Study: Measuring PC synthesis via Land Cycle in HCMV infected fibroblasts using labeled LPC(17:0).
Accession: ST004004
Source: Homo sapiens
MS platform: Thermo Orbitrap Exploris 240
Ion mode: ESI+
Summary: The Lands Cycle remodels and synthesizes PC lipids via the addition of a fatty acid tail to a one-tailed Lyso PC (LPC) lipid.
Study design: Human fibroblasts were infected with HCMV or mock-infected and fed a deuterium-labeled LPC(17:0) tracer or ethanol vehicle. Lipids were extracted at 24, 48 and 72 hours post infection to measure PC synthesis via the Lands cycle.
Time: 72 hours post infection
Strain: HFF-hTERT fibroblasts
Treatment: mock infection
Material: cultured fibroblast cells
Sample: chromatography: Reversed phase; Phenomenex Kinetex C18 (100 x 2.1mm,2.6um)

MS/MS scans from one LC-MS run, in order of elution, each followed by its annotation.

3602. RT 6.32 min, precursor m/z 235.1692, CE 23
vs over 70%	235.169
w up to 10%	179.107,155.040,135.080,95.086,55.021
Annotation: Ion formula C15H23O2+; adduct and structure open.

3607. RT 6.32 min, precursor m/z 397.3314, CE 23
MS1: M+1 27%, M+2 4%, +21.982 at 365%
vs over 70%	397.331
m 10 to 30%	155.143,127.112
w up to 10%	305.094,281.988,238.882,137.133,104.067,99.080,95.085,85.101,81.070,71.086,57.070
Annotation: Main product ions: 155.143 C10H19O+, 127.112 C8H15O+, 81.070 C6H9+. Ion formula C24H45O4+; adduct and structure open. Class: Fatty Acyls. Possibly formed in the source.

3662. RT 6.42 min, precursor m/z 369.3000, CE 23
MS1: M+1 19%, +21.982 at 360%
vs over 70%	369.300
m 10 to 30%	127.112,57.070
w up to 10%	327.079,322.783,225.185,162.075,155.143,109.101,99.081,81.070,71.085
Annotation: Assigned ions: 127.112 C8H15O+, 81.070 C6H9+, 57.070 C4H9+. Ion formula C22H41O4+; adduct and structure open. Possibly formed in the source.

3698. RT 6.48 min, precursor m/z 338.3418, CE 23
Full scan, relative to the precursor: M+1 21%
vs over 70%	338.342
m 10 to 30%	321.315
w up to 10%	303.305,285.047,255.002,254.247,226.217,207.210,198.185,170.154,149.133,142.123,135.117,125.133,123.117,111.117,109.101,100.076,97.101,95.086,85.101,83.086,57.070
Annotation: Assigned ions: 321.315 C22H41O+, 303.305 C22H39+, 95.086 C7H11+. Ion C22H44NO+, likely [M+H]+ of C22H43NO; structure open. Class: Fatty Acyls.

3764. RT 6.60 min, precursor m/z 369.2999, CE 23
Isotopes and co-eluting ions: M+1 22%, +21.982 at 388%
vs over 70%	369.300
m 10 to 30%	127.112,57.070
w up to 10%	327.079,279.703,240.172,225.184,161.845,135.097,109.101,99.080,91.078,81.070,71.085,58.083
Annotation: Fragments: 127.112 C8H15O+, 57.070 C4H9+. Ion formula C22H41O4+; adduct and structure open. Class: Fatty Acyls. Possibly formed in the source.

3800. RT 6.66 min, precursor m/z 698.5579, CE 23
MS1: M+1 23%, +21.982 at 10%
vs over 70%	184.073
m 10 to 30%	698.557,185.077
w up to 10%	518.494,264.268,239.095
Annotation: Unknown.

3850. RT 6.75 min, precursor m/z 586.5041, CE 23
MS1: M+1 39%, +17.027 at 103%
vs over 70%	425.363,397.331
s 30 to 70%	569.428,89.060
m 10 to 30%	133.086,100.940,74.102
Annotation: Fragment formulas: 425.363 C26H49O4+, 397.331 C24H45O4+. Tentative composition C34H68NO6+.

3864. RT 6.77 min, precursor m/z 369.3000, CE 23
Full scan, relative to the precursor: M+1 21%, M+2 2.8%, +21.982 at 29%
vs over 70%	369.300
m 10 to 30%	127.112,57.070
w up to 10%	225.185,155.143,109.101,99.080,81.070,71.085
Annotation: Fragments: 127.112 C8H15O+, 57.070 C4H9+. Ion formula C22H41O4+; adduct and structure open. Class: Fatty Acyls. Possibly formed in the source.

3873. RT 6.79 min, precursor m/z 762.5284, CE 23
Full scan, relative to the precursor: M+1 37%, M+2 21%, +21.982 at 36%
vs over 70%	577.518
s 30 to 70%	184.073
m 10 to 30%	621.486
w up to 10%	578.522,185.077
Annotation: Peaks explained: 621.486 C34H70O7P+, 577.518 C37H69O4+. [M+H]+ of PS 34:1, C40H76NO10P (rule-based lipid annotation). Sum composition; the individual chains are not resolved.

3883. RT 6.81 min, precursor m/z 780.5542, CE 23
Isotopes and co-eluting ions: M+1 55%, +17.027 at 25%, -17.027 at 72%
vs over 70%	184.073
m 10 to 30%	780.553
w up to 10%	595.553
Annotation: [M+H]+ of PC 36:5, C44H78NO8P (rule-based lipid annotation). Sum composition; the individual chains are not resolved.

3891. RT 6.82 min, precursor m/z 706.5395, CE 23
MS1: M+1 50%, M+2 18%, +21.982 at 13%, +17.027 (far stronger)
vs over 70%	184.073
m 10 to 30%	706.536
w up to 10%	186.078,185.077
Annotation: Ion C38H77NO8P+, likely [M+H]+ of C38H76NO8P; structure open. Class: Glycerophospholipids.

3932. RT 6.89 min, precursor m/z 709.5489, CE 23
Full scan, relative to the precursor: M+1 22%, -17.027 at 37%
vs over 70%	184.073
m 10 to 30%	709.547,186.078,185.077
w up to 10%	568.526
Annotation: Ion formula C37H78N2O8P+; adduct and structure open. This ion alone may not settle the call.

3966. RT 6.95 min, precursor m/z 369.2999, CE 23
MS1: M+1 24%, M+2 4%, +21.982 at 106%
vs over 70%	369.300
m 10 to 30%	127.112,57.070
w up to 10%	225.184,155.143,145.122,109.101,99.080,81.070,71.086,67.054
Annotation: Main product ions: 127.112 C8H15O+, 81.070 C6H9+, 57.070 C4H9+. Ion formula C22H41O4+; adduct and structure open. Class: Fatty Acyls. Possibly formed in the source.

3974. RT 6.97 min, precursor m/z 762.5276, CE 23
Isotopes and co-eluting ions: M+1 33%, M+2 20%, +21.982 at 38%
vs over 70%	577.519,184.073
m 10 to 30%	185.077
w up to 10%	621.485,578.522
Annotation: Lipid: PS 34:1 (C40H76NO10P, [M+H]+). Sum composition; the individual chains are not resolved.

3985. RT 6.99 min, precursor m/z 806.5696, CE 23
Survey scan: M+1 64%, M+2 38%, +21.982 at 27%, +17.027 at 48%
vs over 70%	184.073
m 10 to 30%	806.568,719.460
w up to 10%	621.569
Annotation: PC 38:6, C46H80NO8P, [M+H]+; phosphatidylcholine by its class-specific fragments. Only the total of carbons and double bonds is known.

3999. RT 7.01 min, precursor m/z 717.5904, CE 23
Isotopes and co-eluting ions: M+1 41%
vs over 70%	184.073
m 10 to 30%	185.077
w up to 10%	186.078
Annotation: Ion C40H82N2O6P+, likely [M+H]+ of C40H81N2O6P; structure open. Class: Sphingolipids.

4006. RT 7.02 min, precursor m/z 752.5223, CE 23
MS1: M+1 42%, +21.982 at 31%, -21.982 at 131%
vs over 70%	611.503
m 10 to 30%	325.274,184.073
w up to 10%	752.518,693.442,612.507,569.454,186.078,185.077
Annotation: Fragments: 611.503 C40H67O4+, 184.073 C5H15NO4P+. Ion formula C42H75NO8P+; adduct and structure open.

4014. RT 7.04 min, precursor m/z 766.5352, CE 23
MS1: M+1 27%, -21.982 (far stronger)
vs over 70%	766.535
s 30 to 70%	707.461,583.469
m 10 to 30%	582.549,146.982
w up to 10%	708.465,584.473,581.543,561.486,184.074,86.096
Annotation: Ion formula C41H78NNaO8P+; adduct and structure open. Class: Glycerophospholipids.

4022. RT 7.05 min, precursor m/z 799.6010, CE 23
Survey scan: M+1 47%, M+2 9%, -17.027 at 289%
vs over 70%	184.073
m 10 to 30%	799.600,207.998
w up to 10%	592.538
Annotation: Unknown.

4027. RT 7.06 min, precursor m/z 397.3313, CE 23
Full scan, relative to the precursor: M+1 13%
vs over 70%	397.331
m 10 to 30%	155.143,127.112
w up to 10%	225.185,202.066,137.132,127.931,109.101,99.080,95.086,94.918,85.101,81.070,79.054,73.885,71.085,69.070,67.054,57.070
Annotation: Main product ions: 155.143 C10H19O+, 127.112 C8H15O+, 81.070 C6H9+, 57.070 C4H9+. Ion formula C24H45O4+; adduct and structure open.

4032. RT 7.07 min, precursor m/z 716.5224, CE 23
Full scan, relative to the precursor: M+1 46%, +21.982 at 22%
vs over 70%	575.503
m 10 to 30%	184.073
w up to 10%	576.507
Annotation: Fragments: 575.503 C37H67O4+, 184.073 C5H15NO4P+. Ion formula C39H75NO8P+; adduct and structure open.

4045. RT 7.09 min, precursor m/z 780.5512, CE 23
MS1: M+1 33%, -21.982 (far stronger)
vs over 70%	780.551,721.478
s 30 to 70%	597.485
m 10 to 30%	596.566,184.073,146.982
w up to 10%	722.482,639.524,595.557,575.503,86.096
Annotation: Fragment formulas: 721.478 C39H71NaO8P+, 575.503 C37H67O4+, 146.982 C2H5NaO4P+, 86.096 C5H12N+. Ion formula C42H80NNaO8P+; adduct and structure open.
